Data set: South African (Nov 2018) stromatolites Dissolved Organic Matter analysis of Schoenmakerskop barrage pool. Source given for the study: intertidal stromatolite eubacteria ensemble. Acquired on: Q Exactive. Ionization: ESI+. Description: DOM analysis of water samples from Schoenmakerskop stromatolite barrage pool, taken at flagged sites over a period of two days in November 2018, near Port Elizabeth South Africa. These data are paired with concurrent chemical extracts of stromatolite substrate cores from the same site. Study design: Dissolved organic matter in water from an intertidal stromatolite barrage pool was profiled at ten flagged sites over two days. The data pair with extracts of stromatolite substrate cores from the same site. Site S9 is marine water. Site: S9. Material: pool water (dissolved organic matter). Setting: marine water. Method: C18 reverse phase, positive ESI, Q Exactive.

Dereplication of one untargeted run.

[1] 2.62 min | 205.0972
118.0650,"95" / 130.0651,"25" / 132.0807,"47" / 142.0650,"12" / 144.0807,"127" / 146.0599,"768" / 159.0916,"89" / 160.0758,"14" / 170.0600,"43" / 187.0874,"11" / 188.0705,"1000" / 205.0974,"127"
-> Fragments: 188.0705 C11H10NO2+, 146.0599 C9H8NO+, 144.0807 C10H10N+. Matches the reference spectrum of Tryptophan. Formula C11H12N2O2, ion [M+H]+, structure NC(Cc1c[nH]c2ccccc12)C(=O)O. The isomer O=C(O)CNCc1c[nH]c2ccccc12 fits about as well. Class: Indoles and derivatives.

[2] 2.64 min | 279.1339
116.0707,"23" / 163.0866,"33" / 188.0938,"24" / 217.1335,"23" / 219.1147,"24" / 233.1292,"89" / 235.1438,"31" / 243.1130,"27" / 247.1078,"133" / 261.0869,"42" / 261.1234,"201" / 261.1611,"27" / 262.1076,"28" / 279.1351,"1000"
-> Fragment formulas: 261.1234 C14H17N2O3+, 247.1078 C13H15N2O3+, 233.1292 C13H17N2O2+. Composition C14H19N2O4+; not identified further.

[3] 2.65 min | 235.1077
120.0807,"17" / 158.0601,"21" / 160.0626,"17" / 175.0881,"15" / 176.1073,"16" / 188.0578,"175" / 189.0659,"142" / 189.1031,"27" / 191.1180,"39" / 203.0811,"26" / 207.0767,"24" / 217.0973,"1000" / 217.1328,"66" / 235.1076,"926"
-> Fragments: 217.0973 C12H13N2O2+, 189.0659 C10H9N2O2+. Composition C12H15N2O3+; not identified further.

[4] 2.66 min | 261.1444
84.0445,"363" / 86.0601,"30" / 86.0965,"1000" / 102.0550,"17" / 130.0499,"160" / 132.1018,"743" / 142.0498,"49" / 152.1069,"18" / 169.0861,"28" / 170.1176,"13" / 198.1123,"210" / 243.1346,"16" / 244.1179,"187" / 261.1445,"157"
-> Assigned ions: 198.1123 C10H16NO3+, 132.1018 C6H14NO2+, 86.0965 C5H12N+, 84.0445 C4H6NO+. Neutral formula C11H20N2O5 ([M+H]+); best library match gamma-Glutamylleucine, SMILES O=C(O)C(N)CCC(=O)NC(CC(C)C)C(=O)O. No standard was run, so an isomer is possible. Class: Carboxylic acids and derivatives.

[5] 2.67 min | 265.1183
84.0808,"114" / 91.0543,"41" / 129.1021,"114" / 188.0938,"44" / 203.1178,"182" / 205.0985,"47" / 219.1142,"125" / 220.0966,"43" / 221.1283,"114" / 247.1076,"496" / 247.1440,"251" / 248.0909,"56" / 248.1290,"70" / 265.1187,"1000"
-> Fragment formulas: 247.1076 C13H15N2O3+, 203.1178 C12H15N2O+, 129.1021 C6H13N2O+, 84.0808 C5H10N+. Composition C13H17N2O4+; not identified further.

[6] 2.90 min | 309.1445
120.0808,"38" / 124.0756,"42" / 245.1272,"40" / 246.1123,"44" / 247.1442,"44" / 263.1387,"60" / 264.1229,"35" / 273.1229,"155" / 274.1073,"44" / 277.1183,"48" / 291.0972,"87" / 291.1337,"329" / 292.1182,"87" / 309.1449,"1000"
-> Main product ions: 292.1182 C15H18NO5+, 291.1337 C15H19N2O4+, 277.1183 C14H17N2O4+, 273.1229 C15H17N2O3+, 263.1387 C14H19N2O3+, 246.1123 C14H16NO3+. Composition C15H21N2O5+; not identified further.

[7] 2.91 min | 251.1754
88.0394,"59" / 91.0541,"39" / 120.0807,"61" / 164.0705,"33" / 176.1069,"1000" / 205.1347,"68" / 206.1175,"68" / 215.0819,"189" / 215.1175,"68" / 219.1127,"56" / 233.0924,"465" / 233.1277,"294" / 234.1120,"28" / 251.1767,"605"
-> Peaks explained: 206.1175 C12H16NO2+, 176.1069 C11H14NO+, 120.0807 C8H10N+, 88.0394 C3H6NO2+. Composition C14H23N2O2+; not identified further.

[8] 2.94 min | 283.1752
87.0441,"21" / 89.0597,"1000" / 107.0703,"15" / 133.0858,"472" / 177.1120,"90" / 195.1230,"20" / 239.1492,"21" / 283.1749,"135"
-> Main product ions: 177.1120 C8H17O4+, 133.0858 C6H13O3+, 89.0597 C4H9O2+, 87.0441 C4H7O2+. Level 2: Hexaethylene glycol | C12H26O7 | [M+H]+ | O(CCOCCOCCO)CCOCCOCCO. Belongs to Organic oxygen compounds > Organooxygen compounds.

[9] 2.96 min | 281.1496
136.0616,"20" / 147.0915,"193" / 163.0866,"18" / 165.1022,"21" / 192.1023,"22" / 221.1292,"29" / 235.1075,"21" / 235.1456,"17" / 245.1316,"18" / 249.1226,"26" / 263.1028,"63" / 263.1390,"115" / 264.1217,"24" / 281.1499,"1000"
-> Assigned ions: 263.1390 C14H19N2O3+, 147.0915 C9H11N2+. Composition C14H21N2O4+; not identified further.

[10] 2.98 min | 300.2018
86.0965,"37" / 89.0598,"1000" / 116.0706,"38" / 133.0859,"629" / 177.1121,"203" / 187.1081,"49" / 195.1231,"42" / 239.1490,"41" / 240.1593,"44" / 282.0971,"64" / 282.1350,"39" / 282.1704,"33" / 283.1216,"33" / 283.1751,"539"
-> Fragments: 283.1751 C12H27O7+, 133.0859 C6H13O3+, 89.0598 C4H9O2+. Hexaethylene glycol, OCCOCCOCCOCCOCCOCCO; C12H26O7, [M+NH4]+. No standard was run. Class: Organooxygen compounds.
Possible structures for C12H26O7 [M+NH4]+ (probability): Hexaethylene glycol, OCCOCCOCCOCCOCCOCCO: 0.93; not listed: 0.07

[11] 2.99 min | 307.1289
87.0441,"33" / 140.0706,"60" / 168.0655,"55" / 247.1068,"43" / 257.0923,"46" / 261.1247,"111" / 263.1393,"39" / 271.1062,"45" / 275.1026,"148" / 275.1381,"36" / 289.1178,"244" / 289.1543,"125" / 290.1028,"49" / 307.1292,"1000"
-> Peaks explained: 289.1178 C15H17N2O4+, 275.1026 C14H15N2O4+, 168.0655 C8H10NO3+, 140.0706 C7H10NO2+. Composition C15H19N2O5+; not identified further.

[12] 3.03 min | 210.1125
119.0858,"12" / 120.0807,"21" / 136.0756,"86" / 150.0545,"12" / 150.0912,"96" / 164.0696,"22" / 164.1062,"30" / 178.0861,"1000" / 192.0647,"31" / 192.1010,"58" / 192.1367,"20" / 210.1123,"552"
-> Assigned ions: 192.1010 C11H14NO2+, 178.0861 C10H12NO2+, 150.0912 C9H12NO+, 136.0756 C8H10NO+. Likely formula C11H15NO3 ([M+H]+, ion C11H16NO3+).

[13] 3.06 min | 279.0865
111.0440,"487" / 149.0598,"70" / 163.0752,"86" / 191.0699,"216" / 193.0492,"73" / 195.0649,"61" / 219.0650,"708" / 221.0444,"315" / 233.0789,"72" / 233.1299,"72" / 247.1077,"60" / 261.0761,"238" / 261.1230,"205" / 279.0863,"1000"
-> Peaks explained: 219.0650 C12H11O4+, 111.0440 C6H7O2+. Composition C14H15O6+; not identified further.

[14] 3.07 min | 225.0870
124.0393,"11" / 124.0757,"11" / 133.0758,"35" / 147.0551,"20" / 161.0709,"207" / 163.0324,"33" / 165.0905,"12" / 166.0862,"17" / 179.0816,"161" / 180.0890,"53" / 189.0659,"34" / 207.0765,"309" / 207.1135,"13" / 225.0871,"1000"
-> Fragment formulas: 207.0765 C10H11N2O3+, 179.0816 C9H11N2O2+, 161.0709 C9H9N2O+. Likely formula C10H12N2O4 ([M+H]+, ion C10H13N2O4+).
Possible structures for C10H12N2O4 [M+H]+ (probability): 3-[5-(2-carboxyethyl)pyrazin-2-yl]propanoic acid, O=C(O)CCc1cnc(CCC(=O)O)cn1: 0.23; not listed: 0.77

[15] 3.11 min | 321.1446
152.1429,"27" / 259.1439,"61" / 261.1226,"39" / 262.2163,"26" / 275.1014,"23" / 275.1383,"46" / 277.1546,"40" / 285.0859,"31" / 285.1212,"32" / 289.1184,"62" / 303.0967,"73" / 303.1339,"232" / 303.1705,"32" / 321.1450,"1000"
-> Main product ions: 303.1339 C16H19N2O4+, 289.1184 C15H17N2O4+, 277.1546 C15H21N2O3+, 275.1383 C15H19N2O3+, 261.1226 C14H17N2O3+, 259.1439 C15H19N2O2+. Composition C16H21N2O5+; not identified further.

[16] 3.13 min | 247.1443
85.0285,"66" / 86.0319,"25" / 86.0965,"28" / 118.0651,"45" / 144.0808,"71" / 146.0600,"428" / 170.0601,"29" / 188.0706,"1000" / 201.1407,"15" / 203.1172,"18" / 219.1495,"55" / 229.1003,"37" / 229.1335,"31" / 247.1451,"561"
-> Peaks explained: 188.0706 C11H10NO2+, 146.0600 C9H8NO+. Composition C14H19N2O2+; not identified further. Class: Indoles and derivatives.

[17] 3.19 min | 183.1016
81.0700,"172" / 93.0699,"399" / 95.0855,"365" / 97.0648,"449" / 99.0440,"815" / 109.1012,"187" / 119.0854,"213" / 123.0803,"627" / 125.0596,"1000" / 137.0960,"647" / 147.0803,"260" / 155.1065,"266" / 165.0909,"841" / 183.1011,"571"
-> Main product ions: 165.0909 C10H13O2+, 125.0596 C7H9O2+. Composition C10H15O3+; not identified further.

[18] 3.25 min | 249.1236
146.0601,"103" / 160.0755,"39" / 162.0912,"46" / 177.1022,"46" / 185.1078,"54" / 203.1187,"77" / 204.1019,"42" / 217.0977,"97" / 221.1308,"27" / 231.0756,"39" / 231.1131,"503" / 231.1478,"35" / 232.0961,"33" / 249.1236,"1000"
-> Peaks explained: 231.1131 C13H15N2O2+, 146.0601 C9H8NO+. Composition C13H17N2O3+; not identified further.

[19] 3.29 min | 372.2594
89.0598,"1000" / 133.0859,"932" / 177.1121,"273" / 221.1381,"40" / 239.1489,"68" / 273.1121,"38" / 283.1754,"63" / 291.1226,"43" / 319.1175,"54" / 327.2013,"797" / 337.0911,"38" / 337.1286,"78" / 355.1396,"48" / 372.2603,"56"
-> Fragments: 327.2013 C14H31O8+, 177.1121 C8H17O4+, 133.0859 C6H13O3+, 89.0598 C4H9O2+. Likely formula C16H34O8 ([M+NH4]+, ion C16H38NO8+). Class: Organooxygen compounds.
Possible structures for C16H34O8 [M+NH4]+ (probability): CCOCCOCCOCCOCCOCCOCCOCCO: 0.20; not listed: 0.80

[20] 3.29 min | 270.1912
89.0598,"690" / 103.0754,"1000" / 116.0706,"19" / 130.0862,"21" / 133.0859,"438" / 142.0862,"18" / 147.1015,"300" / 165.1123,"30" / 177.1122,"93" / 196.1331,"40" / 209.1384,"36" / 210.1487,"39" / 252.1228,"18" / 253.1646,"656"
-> Fragments: 103.0754 C5H11O2+, 89.0598 C4H9O2+. 2,5,8,11,14-Pentaoxahexadecan-16-ol, COCCOCCOCCOCCOCCO; C11H24O6, [M+NH4]+. No standard was run. Class: Organooxygen compounds.
Possible structures for C11H24O6 [M+NH4]+ (probability): 2,5,8,11,14-Pentaoxahexadecan-16-ol, COCCOCCOCCOCCOCCO: 0.95; not listed: 0.05

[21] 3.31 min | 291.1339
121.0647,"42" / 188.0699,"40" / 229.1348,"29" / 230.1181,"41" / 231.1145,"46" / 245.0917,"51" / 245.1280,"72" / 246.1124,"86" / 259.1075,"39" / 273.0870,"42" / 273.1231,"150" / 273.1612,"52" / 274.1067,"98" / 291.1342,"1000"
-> Peaks explained: 274.1067 C15H16NO4+, 273.1231 C15H17N2O3+, 246.1124 C14H16NO3+, 245.1280 C14H17N2O2+. Composition C15H19N2O4+; not identified further.

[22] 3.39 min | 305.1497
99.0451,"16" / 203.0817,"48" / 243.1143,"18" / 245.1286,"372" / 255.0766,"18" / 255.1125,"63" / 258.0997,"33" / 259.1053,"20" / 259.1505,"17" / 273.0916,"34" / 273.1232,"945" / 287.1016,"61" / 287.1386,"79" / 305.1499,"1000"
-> Fragment formulas: 273.1232 C15H17N2O3+, 245.1286 C14H17N2O2+. Likely formula C16H20N2O4 ([M+H]+, ion C16H21N2O4+).
Possible structures for C16H20N2O4 [M+H]+ (probability): Tomaymycin, CC=C1CC2C(OC)Nc3cc(O)c(OC)cc3C(=O)N2C1: 0.22; not listed: 0.78

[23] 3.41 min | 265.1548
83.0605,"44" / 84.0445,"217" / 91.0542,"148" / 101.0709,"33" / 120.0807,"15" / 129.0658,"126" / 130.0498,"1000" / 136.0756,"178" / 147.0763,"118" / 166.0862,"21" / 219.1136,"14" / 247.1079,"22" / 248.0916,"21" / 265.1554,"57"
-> Composition C14H21N2O3+; not identified further. Class: Carboxylic acids and derivatives.

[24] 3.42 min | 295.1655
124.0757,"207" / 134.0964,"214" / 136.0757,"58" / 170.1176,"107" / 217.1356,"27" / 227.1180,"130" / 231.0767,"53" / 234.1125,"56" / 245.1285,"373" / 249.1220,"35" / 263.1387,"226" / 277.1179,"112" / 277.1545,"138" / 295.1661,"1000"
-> Fragments: 263.1387 C14H19N2O3+, 245.1285 C14H17N2O2+, 134.0964 C9H12N+, 124.0757 C7H10NO+. Composition C15H23N2O4+; not identified further. Class: Carboxylic acids and derivatives.

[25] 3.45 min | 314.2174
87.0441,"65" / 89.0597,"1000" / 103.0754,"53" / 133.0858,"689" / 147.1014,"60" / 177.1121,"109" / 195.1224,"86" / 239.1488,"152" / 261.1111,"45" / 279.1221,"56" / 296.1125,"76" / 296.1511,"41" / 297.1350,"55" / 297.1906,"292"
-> Main product ions: 297.1906 C13H29O7+, 239.1488 C10H23O6+, 195.1224 C8H19O5+, 133.0858 C6H13O3+, 89.0597 C4H9O2+, 87.0441 C4H7O2+. Likely formula C13H28O7 ([M+NH4]+, ion C13H32NO7+). Class: Organooxygen compounds.
Possible structures for C13H28O7 [M+NH4]+ (probability): hexaethylene glycol monomethyl ether, COCCOCCOCCOCCOCCOCCO: 0.30; OCCCOCCOCCOCCOCCOCCO: 0.25; CC(O)COCCOCCOCCOCCOCCO: 0.07; not listed: 0.38

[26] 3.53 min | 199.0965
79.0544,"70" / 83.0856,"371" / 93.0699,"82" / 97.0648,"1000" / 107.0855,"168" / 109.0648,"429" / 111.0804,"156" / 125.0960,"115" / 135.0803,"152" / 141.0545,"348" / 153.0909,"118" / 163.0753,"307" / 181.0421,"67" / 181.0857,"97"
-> Peaks explained: 141.0545 C7H9O3+, 109.0648 C7H9O+, 97.0648 C6H9O+, 83.0856 C6H11+. Likely formula C10H14O4 ([M+H]+, ion C10H15O4+).

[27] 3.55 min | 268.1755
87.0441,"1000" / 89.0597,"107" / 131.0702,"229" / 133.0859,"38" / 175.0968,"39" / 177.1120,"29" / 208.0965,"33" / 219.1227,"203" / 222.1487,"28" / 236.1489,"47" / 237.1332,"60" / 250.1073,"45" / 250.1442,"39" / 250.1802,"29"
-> Main product ions: 237.1332 C10H21O6+, 236.1489 C10H22NO5+, 219.1227 C10H19O5+, 131.0702 C6H11O3+, 89.0597 C4H9O2+, 87.0441 C4H7O2+. Likely formula C11H22O6 ([M+NH4]+, ion C11H26NO6+).
Possible structures for C11H22O6 [M+NH4]+ (probability): methyl 3-[2-[2-(2-methoxyethoxy)ethoxy]ethoxy]propanoate, COCCOCCOCCOCCC(=O)OC: 0.12; not listed: 0.88

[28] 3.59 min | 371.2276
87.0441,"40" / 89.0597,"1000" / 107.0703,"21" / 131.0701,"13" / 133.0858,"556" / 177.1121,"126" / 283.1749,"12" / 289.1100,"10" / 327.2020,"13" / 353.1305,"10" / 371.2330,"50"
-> Peaks explained: 177.1121 C8H17O4+, 133.0858 C6H13O3+, 89.0597 C4H9O2+, 87.0441 C4H7O2+. Composition C16H35O9+; not identified further. Class: Organooxygen compounds.

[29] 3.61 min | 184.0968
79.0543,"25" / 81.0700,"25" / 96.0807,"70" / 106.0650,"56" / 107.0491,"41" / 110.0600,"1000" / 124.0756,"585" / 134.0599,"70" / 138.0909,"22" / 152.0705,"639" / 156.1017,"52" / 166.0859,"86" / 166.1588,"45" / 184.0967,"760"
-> Main product ions: 152.0705 C8H10NO2+, 110.0600 C6H8NO+. Composition C9H14NO3+; not identified further.

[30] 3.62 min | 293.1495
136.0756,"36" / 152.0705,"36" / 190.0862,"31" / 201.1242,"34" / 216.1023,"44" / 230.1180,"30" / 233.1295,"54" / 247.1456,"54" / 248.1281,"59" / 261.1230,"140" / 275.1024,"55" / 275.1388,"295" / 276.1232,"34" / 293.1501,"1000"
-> Likely formula C15H20N2O4 ([M+H]+, ion C15H21N2O4+).
Possible structures for C15H20N2O4 [M+H]+ (probability): Bripiodionen, CC(C)C1OC(=C2C(=O)C(CC(N)=O)N=C2O)C=CC1C: 0.06; Epiderstatin, CC1CC(C)C(O)=NC1=CC(=O)CC1CC(=O)N=C(O)C1: 0.05; not listed: 0.89
